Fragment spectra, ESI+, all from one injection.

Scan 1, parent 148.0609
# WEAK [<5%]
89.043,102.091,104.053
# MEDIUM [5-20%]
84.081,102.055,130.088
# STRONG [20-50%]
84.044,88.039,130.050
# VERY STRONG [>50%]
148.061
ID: Likely formula C5H9NO4 ([M+H]+, ion C5H10NO4+). Likely class: Carboxylic acids and derivatives. Retention 0.3 min.
Chance of each structure for C5H9NO4 [M+H]+: glutamic acid, NC(CCC(=O)O)C(=O)O 49%; CC(N)(CC(=O)O)C(=O)O 8%; 3-Aminopentanedioic acid, NC(CC(=O)O)CC(=O)O 7%; N-methyl-d-aspartic acid, CNC(CC(=O)O)C(=O)O 3%; none of these 33%
Assigned peaks: 148.061 = precursor; 130.050 = C5H8NO3+ loss of H2O; 102.055 = C4H8NO2+ loss of CH2O2; 88.039 = C3H6NO2+ loss of C2H4O2; 84.044 = C4H6NO+ loss of CH2O2 + H2O

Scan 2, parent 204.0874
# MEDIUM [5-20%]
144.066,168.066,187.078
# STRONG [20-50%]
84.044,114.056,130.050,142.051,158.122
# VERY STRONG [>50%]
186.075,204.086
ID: Composition C8H14NO5+; not identified further. Retention 0.4 min.
Assigned peaks: 204.086 = precursor; 186.075 = C8H12NO4+ loss of H2O; 168.066 = C8H10NO3+ loss of 2 H2O; 144.066 = C6H10NO3+ loss of C2H4O2; 142.051 = C6H8NO3+ loss of C2H6O2; 130.050 = C5H8NO3+ loss of C3H6O2; 114.056 = C5H8NO2+ loss of C3H6O3; 84.044 = C4H6NO+

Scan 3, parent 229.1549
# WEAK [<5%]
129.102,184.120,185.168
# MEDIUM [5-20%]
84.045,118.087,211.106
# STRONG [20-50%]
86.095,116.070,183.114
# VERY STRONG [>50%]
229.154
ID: Composition C11H21N2O3+; not identified further. Likely class: Carboxylic acids and derivatives. May be an in-source fragment. Retention 1.8 min.
Assigned peaks: 229.154 = precursor; 183.114 = C9H15N2O2+ loss of C2H6O; 129.102 = C6H13N2O+; 118.087 = C5H12NO2+; 116.070 = C5H10NO2+; 86.095 = C5H12N+; 84.045 = C4H6NO+

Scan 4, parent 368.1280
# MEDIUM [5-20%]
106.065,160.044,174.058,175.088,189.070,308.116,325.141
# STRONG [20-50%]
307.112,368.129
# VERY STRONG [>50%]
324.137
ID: Likely formula C16H21N3O5S ([M+H]+, ion C16H22N3O5S+). Likely class: Carboxylic acids and derivatives. Retention 1.9 min.
Chance of each structure for C16H21N3O5S [M+H]+: CC1(C)SC(C(NC(=O)C(N)c2ccccc2)C(=O)O)NC1C(=O)O 51%; none of these 49%
Assigned peaks: 368.129 = precursor; 324.137 = C15H22N3O3S+ loss of CO2; 307.112 = C15H19N2O3S+ loss of CH3NO2; 175.088 = C10H11N2O+; 174.058 = C7H12NO2S+; 160.044 = C6H10NO2S+; 106.065 = C7H8N+

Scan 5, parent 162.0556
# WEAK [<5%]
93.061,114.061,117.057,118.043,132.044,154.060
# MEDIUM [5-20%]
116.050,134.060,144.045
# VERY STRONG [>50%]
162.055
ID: Composition C9H8NO2+; not identified further. Likely class: Quinolines and derivatives. May be an in-source fragment. Retention 2.1 min.
Assigned peaks: 162.055 = precursor; 144.045 = C9H6NO+ loss of H2O; 134.060 = C8H8NO+ loss of CO; 132.044 = C8H6NO+ loss of CH2O; 116.050 = C8H6N+ loss of CH2O2

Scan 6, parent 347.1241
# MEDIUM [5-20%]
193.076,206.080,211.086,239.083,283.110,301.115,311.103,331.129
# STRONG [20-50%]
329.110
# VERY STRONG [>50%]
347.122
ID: Likely formula C17H18N2O6 ([M+H]+, ion C17H19N2O6+). Retention 2.2 min.
Chance of each structure for C17H18N2O6 [M+H]+: Nifedipine, COC(=O)C1=C(C)NC(C)=C(C(=O)OC)C1c1ccccc1[N+](=O)[O-] 35%; none of these 65%
Assigned peaks: 347.122 = precursor; 329.110 = C17H17N2O5+ loss of H2O; 311.103 = C17H15N2O4+ loss of 2 H2O; 301.115 = C16H17N2O4+ loss of CH2O2; 283.110 = C16H15N2O3+ loss of CH2O2 + H2O; 239.083 = C14H11N2O2+; 211.086 = C13H11N2O+; 206.080 = C11H12NO3+; 193.076 = C13H9N2+

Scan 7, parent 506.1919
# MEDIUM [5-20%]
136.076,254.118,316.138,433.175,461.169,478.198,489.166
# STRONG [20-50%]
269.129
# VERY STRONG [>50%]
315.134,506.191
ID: Likely formula C27H27N3O7 ([M+H]+, ion C27H28N3O7+). Likely class: Carboxylic acids and derivatives. Retention 2.3 min.
Chance of each structure for C27H27N3O7 [M+H]+: NC1Cc2ccc(O)c(c2)Oc2ccc(cc2)CC(C(=O)O)NC(=O)C(Cc2ccc(O)cc2)NC1=O (in silico) 14%; NC1Cc2ccc(cc2)Oc2cc(ccc2O)CC(C(=O)O)N=C(O)C(Cc2ccc(O)cc2)N=C1O (in silico) 3%; none of these 83%
Assigned peaks: 506.191 = precursor; 489.166 = C27H25N2O7+ loss of NH3; 478.198 = C26H28N3O6+ loss of CO; 461.169 = C26H25N2O6+ loss of CH3NO; 433.175 = C25H25N2O5+ loss of C2H3NO2; 315.134 = C17H19N2O4+; 269.129 = C16H17N2O2+; 254.118 = C16H16NO2+; 136.076 = C8H10NO+

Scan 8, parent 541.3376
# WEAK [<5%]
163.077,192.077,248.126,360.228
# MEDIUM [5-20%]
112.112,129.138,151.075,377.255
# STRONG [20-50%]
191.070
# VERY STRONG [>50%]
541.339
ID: Likely formula C30H44N4O5 ([M+H]+, ion C30H45N4O5+). Retention 2.4 min.
Assigned peaks: 541.339 = precursor; 360.228 = C20H30N3O3+; 192.077 = C9H10N3O2+; 191.070 = C11H11O3+; 163.077 = C10H11O2+; 151.075 = C9H11O2+; 129.138 = C7H17N2+; 112.112 = C7H14N+

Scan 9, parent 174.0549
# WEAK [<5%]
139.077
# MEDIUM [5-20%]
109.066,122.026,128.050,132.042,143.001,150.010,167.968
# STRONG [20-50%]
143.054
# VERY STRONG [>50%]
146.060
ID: Likely formula C10H7NO2 ([M+H]+, ion C10H8NO2+). Retention 2.4 min.
Chance of each structure: (2-oxo-2,3-dihydro-1H-indol-3-yl)acetic acid, O=C(O)CC1C(O)=Nc2ccccc21 as [M+H-H2O]+ 13%; N-Phenylmaleimide, O=C1C=CC(=O)N1c1ccccc1 as [M+H]+ 4%; none of these 83%
Assigned peaks: 146.060 = C9H8NO+ loss of CO; 128.050 = C9H6N+ loss of CH2O2

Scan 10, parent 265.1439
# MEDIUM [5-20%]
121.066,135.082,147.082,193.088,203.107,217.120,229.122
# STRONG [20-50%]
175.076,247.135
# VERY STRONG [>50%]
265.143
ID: Composition C15H21O4+; not identified further. Retention 2.4 min.
Assigned peaks: 265.143 = precursor; 247.135 = C15H19O3+ loss of H2O; 229.122 = C15H17O2+ loss of 2 H2O; 217.120 = C14H17O2+ loss of CH4O2; 203.107 = C13H15O2+ loss of C2H6O2; 175.076 = C11H11O2+ loss of C4H10O2; 147.082 = C10H11O+; 135.082 = C9H11O+; 121.066 = C8H9O+

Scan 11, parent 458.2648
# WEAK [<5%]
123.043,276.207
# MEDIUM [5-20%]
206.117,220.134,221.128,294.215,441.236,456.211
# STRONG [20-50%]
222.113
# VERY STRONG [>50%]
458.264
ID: Likely formula C25H35N3O5 ([M+H]+, ion C25H36N3O5+). Likely class: Phenols. Retention 2.4 min.
Assigned peaks: 458.264 = precursor; 441.236 = C25H33N2O5+ loss of NH3; 276.207 = C16H26N3O+; 222.113 = C12H16NO3+; 221.128 = C12H17N2O2+; 220.134 = C13H18NO2+; 206.117 = C12H16NO2+; 123.043 = C7H7O2+

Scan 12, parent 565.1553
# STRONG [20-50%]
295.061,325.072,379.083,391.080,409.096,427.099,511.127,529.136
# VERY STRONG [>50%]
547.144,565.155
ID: Schaftoside, O=c1cc(-c2ccc(O)cc2)oc2c(C3OCC(O)C(O)C3O)c(O)c(C3OC(CO)C(O)C(O)C3O)c(O)c12 or a close isomer (C26H28O14, [M+H]+). Retention 2.4 min.
Chance of each structure for C26H28O14 [M+H]+: Schaftoside, O=c1cc(-c2ccc(O)cc2)oc2c(C3OCC(O)C(O)C3O)c(O)c(C3OC(CO)C(O)C(O)C3O)c(O)c12 7%; Isoschaftoside, O=c1cc(-c2ccc(O)cc2)oc2c(C3OC(CO)C(O)C(O)C3O)c(O)c(C3OCC(O)C(O)C3O)c(O)c12 4%; Apigenin 6-C-glucoside 8-C-arabinoside, O=c1cc(-c2ccc(O)cc2)oc2c(C3OC(CO)C(O)C3O)c(O)c(C3OC(CO)C(O)C(O)C3O)c(O)c12 4%; none of these 85%
Assigned peaks: 565.155 = precursor; 547.144 = C26H27O13+ loss of H2O; 529.136 = C26H25O12+ loss of 2 H2O; 511.127 = C26H23O11+ loss of 3 H2O; 427.099 = C22H19O9+; 409.096 = C15H21O13+; 379.083 = C14H19O12+; 325.072 = C18H13O6+; 295.061 = C17H11O5+

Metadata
Organism or sample type: Mus musculus
Acquired on: maXis
Study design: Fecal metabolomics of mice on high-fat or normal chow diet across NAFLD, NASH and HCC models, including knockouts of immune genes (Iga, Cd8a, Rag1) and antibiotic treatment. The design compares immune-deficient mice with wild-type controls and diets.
Treatment: normal chow diet
Material: feces
Extract: ethanol-water (9:1)
Method: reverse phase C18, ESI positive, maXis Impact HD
Health: NASH, HCC
Strain: C57Bl/6
Antibiotics: none
Time: 6 months
Dataset: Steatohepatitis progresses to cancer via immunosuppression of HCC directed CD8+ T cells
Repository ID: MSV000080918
